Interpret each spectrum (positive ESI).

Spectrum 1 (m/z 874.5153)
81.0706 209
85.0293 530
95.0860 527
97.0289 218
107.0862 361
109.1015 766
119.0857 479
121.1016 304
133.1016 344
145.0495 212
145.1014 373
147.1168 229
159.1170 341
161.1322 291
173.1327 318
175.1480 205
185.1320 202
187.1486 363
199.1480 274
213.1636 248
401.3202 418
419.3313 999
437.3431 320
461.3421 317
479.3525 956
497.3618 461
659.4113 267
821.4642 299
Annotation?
Main product ions: 479.3525 C32H47O3+, 419.3313 C30H43O+, 109.1015 C8H13+, 85.0293 C4H5O2+. The ion is C44H76NO16+. Energy setting: 27.5.

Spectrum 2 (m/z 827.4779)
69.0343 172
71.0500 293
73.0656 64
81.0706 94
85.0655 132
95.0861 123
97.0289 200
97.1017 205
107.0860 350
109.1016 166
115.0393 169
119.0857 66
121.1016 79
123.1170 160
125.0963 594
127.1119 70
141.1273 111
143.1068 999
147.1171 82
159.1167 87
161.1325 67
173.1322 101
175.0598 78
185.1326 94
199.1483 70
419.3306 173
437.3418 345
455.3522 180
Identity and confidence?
Main product ions: 143.1068 C8H15O2+, 125.0963 C8H13O+, 107.0860 C8H11+. Ion C43H71O15+, likely [M+H]+ of C43H70O15; structure open. Class: Steroids and steroid derivatives. Energy setting: 27.5.
Ranked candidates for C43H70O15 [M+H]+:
- Isoastragaloside II, CC(=O)OC1C(O)COC(OC2CCC34CC35CCC3(C)C(C6(C)CCC(C(C)(C)O)O6)C(O)CC3(C)C5CC(OC3OC(CO)C(O)C(O)C3O)C4C2(C)C)C1O: 0.20
- Cyclocephaloside II, CC(=O)OC1COC(OC2CCC34CC35CCC3(C)C(C6(C)CCC(C(C)(C)O)O6)C(O)CC3(C)C5CC(OC3OC(CO)C(O)C(O)C3O)C4C2(C)C)C(O)C1O: 0.04
- Astragaloside II, CC(=O)OC1C(OC2CCC34CC35CCC3(C)C(C6(C)CCC(C(C)(C)O)O6)C(O)CC3(C)C5CC(OC3OC(CO)C(O)C(O)C3O)C4C2(C)C)OCC(O)C1O: 0.04
- other: 0.72

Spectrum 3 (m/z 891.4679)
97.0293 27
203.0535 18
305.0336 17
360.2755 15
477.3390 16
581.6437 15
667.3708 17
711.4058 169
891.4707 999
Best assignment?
No confident match or formula. Energy setting: 27.5.

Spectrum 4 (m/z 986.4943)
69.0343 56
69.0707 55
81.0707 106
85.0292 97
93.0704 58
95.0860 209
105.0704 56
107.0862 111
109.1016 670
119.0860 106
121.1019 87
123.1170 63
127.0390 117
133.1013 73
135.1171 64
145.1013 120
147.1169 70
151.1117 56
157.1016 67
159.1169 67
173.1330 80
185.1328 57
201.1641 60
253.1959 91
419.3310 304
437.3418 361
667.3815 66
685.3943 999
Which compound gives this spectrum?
Ion C48H76NO20+, likely [M+NH4]+ of C48H72O20; structure open. Class: Steroids and steroid derivatives. Energy setting: 27.5.

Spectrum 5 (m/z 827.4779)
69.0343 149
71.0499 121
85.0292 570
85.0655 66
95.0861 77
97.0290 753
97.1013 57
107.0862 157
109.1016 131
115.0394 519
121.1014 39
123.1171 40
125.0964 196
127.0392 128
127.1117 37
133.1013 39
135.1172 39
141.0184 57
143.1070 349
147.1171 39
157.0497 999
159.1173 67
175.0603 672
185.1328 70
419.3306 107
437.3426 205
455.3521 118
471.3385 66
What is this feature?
Ion C43H71O15+, likely [M+H]+ of C43H70O15; structure open. Class: Steroids and steroid derivatives. Energy setting: 27.5.
Ranked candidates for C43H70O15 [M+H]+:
- CC(=O)OC1C(OC2(O)C(O)C(CO)OC(OC3CC4C5(C)CC(O)C(C6(C)CCC(C(C)(C)O)O6)C5(C)CCC45CC54CCCC(C)(C)C34)C2O)OCC(O)C1O: 0.06
- Astragaloside II, CC(=O)OC1C(OC2CCC34CC35CCC3(C)C(C6(C)CCC(C(C)(C)O)O6)C(O)CC3(C)C5CC(OC3OC(CO)C(O)C(O)C3O)C4C2(C)C)OCC(O)C1O: 0.05
- other: 0.89

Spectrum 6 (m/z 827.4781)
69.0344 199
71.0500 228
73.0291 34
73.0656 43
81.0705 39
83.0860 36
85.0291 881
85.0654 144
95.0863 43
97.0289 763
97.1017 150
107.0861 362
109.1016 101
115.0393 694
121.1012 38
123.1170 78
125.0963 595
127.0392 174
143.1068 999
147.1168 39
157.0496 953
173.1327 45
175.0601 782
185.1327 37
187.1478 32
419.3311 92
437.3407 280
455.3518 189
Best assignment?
Ion C43H71O15+, likely [M+H]+ of C43H70O15; structure open. Class: Steroids and steroid derivatives. Energy setting: 27.5.
Ranked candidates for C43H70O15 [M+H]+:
- CC(=O)OC1C(OC2(O)C(O)C(CO)OC(OC3CC4C5(C)CC(O)C(C6(C)CCC(C(C)(C)O)O6)C5(C)CCC45CC54CCCC(C)(C)C34)C2O)OCC(O)C1O: 0.06
- Astragaloside II, CC(=O)OC1C(OC2CCC34CC35CCC3(C)C(C6(C)CCC(C(C)(C)O)O6)C(O)CC3(C)C5CC(OC3OC(CO)C(O)C(O)C3O)C4C2(C)C)OCC(O)C1O: 0.05
- other: 0.89

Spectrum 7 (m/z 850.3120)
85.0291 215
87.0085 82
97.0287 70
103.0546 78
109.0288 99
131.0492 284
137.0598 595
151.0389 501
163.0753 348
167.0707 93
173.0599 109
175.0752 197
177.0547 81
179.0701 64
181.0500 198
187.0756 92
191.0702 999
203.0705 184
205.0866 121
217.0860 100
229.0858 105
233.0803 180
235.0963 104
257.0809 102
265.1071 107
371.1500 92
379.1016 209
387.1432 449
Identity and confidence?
Ion C40H52NO19+, likely [M+NH4]+ of C40H48O19; structure open. Energy setting: 27.5.

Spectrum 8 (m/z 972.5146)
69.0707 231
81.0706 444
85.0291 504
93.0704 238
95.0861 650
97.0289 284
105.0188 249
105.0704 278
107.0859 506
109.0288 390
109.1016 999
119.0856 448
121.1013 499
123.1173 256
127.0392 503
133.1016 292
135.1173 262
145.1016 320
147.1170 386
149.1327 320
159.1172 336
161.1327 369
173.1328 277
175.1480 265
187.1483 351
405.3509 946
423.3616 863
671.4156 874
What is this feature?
Fragment formulas: 405.3509 C30H45+, 109.1016 C8H13+. Ion C48H78NO19+, likely [M+NH4]+ of C48H74O19; structure open. Energy setting: 27.5.

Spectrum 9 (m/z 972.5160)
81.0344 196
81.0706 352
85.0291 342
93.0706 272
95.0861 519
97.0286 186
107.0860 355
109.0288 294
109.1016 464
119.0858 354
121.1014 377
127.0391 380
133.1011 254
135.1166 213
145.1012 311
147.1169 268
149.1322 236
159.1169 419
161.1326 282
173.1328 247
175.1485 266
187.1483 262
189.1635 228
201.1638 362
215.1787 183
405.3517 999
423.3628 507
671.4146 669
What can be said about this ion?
Ion C48H78NO19+, likely [M+NH4]+ of C48H74O19; structure open. Energy setting: 27.5.

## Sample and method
Species named by the depositors: Astragalus membranaceus
MS platform: Q Exactive
Study: Reference metabolome of Astragalus membranaceus, several tissues, redundant spectra removed
